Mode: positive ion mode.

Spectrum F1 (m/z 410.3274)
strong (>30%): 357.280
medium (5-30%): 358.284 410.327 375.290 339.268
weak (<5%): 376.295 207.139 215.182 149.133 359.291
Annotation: [M+NH4]+, C24H40O4, CC(CCC(=O)O)C1CCC2C3CCC4CC(O)CCC4(C)C3CC(O)C12C, Deoxycholic acid [level 2]. Eluted at 6.7 min.
Peaks: 149.133: C11H17+; 215.182: C16H23+; 339.268: C24H35O+ loss of H9NO3; 357.280: C24H37O2+ loss of 2 H2O + NH3; 375.290: C24H39O3+ loss of H2O + NH3; 410.327: C24H44NO4+ (precursor)

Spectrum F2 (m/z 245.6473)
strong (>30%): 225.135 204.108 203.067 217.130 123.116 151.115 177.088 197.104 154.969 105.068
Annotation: No annotation. Eluted at 6.7 min.

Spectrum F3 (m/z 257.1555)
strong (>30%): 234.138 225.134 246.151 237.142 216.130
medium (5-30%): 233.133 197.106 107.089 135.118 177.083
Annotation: No confident match or formula. Eluted at 6.7 min.

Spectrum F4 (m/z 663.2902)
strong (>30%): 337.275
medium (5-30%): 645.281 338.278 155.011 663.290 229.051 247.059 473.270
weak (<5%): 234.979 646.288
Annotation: Level 4: C38H44FO7P | [M+H]+. Eluted at 6.9 min.
Peaks: 155.011: C3H8O5P+; 645.281: C38H43FO6P+ loss of H2O; 663.290: C38H45FO7P+ (precursor)

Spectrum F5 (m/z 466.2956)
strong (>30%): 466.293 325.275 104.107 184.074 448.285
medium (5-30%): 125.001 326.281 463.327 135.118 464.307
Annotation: The ion is C22H45NO7P+. Eluted at 7.3 min.
Peaks: 104.107: C5H14NO+; 125.001: C2H6O4P+; 135.118: C10H15+; 325.275: C20H37O3+; 448.285: C22H43NO6P+ loss of H2O; 466.293: C22H45NO7P+ (precursor)

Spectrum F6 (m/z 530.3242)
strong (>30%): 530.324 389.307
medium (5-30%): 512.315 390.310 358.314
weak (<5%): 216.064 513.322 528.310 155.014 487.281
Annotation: [M+H]+ of LPE 22:4, C27H48NO7P. Eluted at 7.8 min.
Peaks: 216.064: C5H15NO6P+; 358.314: C24H40NO+; 389.307: C25H41O3+; 487.281: C25H44O7P+ loss of C2H5N; 512.315: C27H47NO6P+ loss of H2O; 530.324: C27H49NO7P+ (precursor)

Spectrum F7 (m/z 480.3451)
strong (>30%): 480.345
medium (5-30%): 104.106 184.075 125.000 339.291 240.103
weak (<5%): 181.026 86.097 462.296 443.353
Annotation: C24H51NO6P+; most likely C24H50NO6P as [M+H]+. No structure assigned. Likely class: Glycerophospholipids. Eluted at 7.9 min.
Peaks: 86.097: C5H12N+; 104.106: C5H14NO+; 125.000: C2H6O4P+; 181.026: C5H10O5P+; 339.291: C21H39O3+; 480.345: C24H51NO6P+ (precursor)

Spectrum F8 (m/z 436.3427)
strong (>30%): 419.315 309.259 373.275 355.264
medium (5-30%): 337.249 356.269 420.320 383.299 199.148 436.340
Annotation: The ion is C26H46NO4+. Likely class: Steroids and steroid derivatives. Eluted at 8.1 min.
Peaks: 199.148: C15H19+; 309.259: C23H33+; 355.264: C24H35O2+ loss of C2H11NO2; 373.275: C24H37O3+ loss of C2H9NO; 383.299: C26H39O2+ loss of 2 H2O + NH3; 419.315: C26H43O4+ loss of NH3; 436.340: C26H46NO4+ (precursor)

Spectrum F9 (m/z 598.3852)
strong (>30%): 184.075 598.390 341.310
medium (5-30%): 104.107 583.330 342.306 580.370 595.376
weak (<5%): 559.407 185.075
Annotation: [M+H]+ of LPC 24:5, C32H56NO7P (rule-based lipid annotation). Eluted at 8.3 min.
Peaks: 104.107: C5H14NO+; 598.390: C32H57NO7P+ (precursor)

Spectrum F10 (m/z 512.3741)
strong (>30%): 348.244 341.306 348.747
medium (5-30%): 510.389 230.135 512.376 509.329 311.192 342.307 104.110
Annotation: Not annotated. Eluted at 8.9 min.

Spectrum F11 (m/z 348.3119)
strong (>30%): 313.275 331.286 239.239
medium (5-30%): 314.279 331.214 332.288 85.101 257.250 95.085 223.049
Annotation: Tentative: MG 16:0 (C19H38O4, [M+NH4]+). The spectrum gives chain length, not branching or attachment site. Eluted at 9.6 min.
Peaks: 85.101: C6H13+; 95.085: C7H11+; 239.239: C16H31O+; 257.250: C16H33O2+ loss of C3H9NO2; 313.275: C19H37O3+ loss of H2O + NH3; 331.286: C19H39O4+ loss of NH3

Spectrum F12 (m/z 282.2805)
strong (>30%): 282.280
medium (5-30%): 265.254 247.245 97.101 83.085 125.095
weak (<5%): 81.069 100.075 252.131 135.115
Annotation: The ion is C18H36NO+. Eluted at 9.6 min.
Peaks: 81.069: C6H9+; 83.085: C6H11+; 97.101: C7H13+; 100.075: C5H10NO+; 265.254: C18H33O+ loss of NH3; 282.280: C18H36NO+ (precursor)

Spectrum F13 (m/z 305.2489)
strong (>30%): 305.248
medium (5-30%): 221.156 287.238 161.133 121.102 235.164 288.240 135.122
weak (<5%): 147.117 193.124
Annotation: The ion is C20H33O2+. Eluted at 9.7 min.
Peaks: 121.102: C9H13+; 147.117: C11H15+; 161.133: C12H17+; 193.124: C12H17O2+; 221.156: C14H21O2+ loss of C6H12; 287.238: C20H31O+ loss of H2O; 305.248: C20H33O2+ (precursor)

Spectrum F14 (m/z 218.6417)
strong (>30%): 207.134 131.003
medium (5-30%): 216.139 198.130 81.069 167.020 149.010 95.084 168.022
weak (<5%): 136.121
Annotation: Unknown. Eluted at 9.9 min.

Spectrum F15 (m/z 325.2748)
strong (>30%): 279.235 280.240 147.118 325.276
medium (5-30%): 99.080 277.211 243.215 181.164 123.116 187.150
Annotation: The ion is C20H37O3+. Eluted at 10.1 min.
Peaks: 99.080: C6H11O+; 123.116: C9H15+; 147.118: C11H15+; 279.235: C18H31O2+ loss of C2H6O; 325.276: C20H37O3+ (precursor)

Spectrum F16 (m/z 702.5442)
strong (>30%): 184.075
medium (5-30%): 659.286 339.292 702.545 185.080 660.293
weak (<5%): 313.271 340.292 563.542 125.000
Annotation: The ion is C39H77NO7P+. Eluted at 10.2 min.

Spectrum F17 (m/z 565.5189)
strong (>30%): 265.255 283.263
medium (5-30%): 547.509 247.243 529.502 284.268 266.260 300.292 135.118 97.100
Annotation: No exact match. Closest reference: DG 36:2 ([M+H]+ 621.5453), shifted by -56.0262 (-C3H4O). That gives C36H68O4 ([M+H]+). The link is tentative. Eluted at 10.5 min.
Peaks: 97.100: C7H13+; 135.118: C10H15+; 247.243: C18H31+; 265.255: C18H33O+; 283.263: C18H35O2+; 529.502: C36H65O2+ loss of 2 H2O; 547.509: C36H67O3+ loss of H2O

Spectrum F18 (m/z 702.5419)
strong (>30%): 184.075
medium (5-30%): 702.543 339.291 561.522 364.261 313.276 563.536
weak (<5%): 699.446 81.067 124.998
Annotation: The ion is C39H77NO7P+. Likely class: Glycerophospholipids. Eluted at 10.7 min.
Peaks: 313.276: C19H37O3+; 339.291: C21H39O3+; 561.522: C37H69O3+; 702.543: C39H77NO7P+ (precursor)

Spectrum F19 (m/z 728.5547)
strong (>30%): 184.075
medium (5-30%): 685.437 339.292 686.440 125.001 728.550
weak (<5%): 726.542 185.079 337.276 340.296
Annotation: The ion is C41H79NO7P+. Likely class: Glycerophospholipids. Eluted at 11.0 min.
Peaks: 125.001: C2H6O4P+

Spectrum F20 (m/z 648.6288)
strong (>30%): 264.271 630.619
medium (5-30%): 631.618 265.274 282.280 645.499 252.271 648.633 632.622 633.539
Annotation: [M+H]+ of Cer 18:1;O2/24:1, C42H81NO3 (rule-based lipid annotation). Double-bond positions are not determined. Eluted at 11.3 min.
Peaks: 252.271: C17H34N+; 264.271: C18H34N+; 282.280: C18H36NO+; 630.619: C42H80NO2+ loss of H2O; 648.633: C42H82NO3+ (precursor)

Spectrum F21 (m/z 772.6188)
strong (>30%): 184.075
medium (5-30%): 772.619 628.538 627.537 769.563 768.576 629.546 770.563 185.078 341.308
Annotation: Level 3: PC O-36:2 | C44H86NO7P | [M+H]+. Only the total of carbons and double bonds is known. Eluted at 11.5 min.
Peaks: 627.537: C41H71O4+; 772.619: C44H87NO7P+ (precursor)

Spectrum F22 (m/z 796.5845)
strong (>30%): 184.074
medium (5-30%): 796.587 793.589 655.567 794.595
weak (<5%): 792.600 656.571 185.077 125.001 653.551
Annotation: The ion is C45H83NO8P+. Likely class: Glycerophospholipids. Eluted at 11.7 min.
Peaks: 655.567: C43H75O4+; 796.587: C45H83NO8P+ (precursor)

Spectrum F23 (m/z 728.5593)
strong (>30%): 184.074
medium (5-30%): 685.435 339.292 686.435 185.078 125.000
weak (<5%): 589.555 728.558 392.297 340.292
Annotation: The ion is C41H79NO7P+. Eluted at 11.8 min.
Peaks: 125.000: C2H6O4P+; 184.074: C5H15NO4P+; 339.292: C21H39O3+; 589.555: C39H73O3+; 728.558: C41H79NO7P+ (precursor)

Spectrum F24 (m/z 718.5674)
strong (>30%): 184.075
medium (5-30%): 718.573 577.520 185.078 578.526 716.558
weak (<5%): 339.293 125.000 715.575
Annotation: C40H81NO7P+; most likely C40H80NO7P as [M+H]+. No structure assigned. Likely class: Glycerophospholipids. Eluted at 12.1 min.
Peaks: 577.520: C37H69O4+; 578.526: C33H73NO4P+; 718.573: C40H81NO7P+ (precursor)

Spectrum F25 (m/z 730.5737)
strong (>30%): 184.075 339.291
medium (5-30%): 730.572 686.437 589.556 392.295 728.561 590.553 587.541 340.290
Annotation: The ion is C41H81NO7P+. Likely class: Glycerophospholipids. Eluted at 12.2 min.
Peaks: 339.291: C21H39O3+; 587.541: C39H71O3+; 589.556: C39H73O3+; 590.553: C38H72NO3+; 730.572: C41H81NO7P+ (precursor)

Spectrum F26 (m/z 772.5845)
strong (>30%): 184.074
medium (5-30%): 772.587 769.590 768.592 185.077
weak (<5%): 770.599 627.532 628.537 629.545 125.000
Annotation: The ion is C43H83NO8P+. Eluted at 12.4 min.

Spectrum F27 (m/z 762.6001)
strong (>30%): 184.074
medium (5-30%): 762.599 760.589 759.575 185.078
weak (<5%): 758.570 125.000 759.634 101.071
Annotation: Fragments are those of a phosphatidylcholine. Mass fits PC 34:0, C42H84NO8P, as [M+H]+. Sum composition; the individual chains are not resolved. Eluted at 12.5 min.

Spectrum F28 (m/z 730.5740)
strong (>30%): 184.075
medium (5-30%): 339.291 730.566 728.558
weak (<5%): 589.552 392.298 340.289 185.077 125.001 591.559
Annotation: The ion is C41H81NO7P+. Eluted at 12.9 min.
Peaks: 339.291: C21H39O3+

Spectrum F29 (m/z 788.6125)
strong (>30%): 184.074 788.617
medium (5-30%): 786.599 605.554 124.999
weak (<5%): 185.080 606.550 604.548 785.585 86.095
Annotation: C44H87NO8P+; most likely C44H86NO8P as [M+H]+. No structure assigned. Likely class: Glycerophospholipids. Eluted at 13.3 min.
Peaks: 124.999: C2H6O4P+; 184.074: C5H15NO4P+; 605.554: C39H73O4+; 788.617: C44H87NO8P+ (precursor)

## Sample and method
Source: Mus musculus
Acquired on: maXis
Study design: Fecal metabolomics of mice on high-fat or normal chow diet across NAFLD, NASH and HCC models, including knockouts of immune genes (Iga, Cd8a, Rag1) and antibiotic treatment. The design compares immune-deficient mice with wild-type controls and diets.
This injection: strain: C57Bl/6; treatment: high-fat diet; antibiotics: none; time: 6 months; extract: ethanol-water (9:1); method: reverse phase C18, ESI positive, maXis Impact HD; material: feces; genotype: Cd8a knockout; health: NASH, obesity, CD8KO
Project: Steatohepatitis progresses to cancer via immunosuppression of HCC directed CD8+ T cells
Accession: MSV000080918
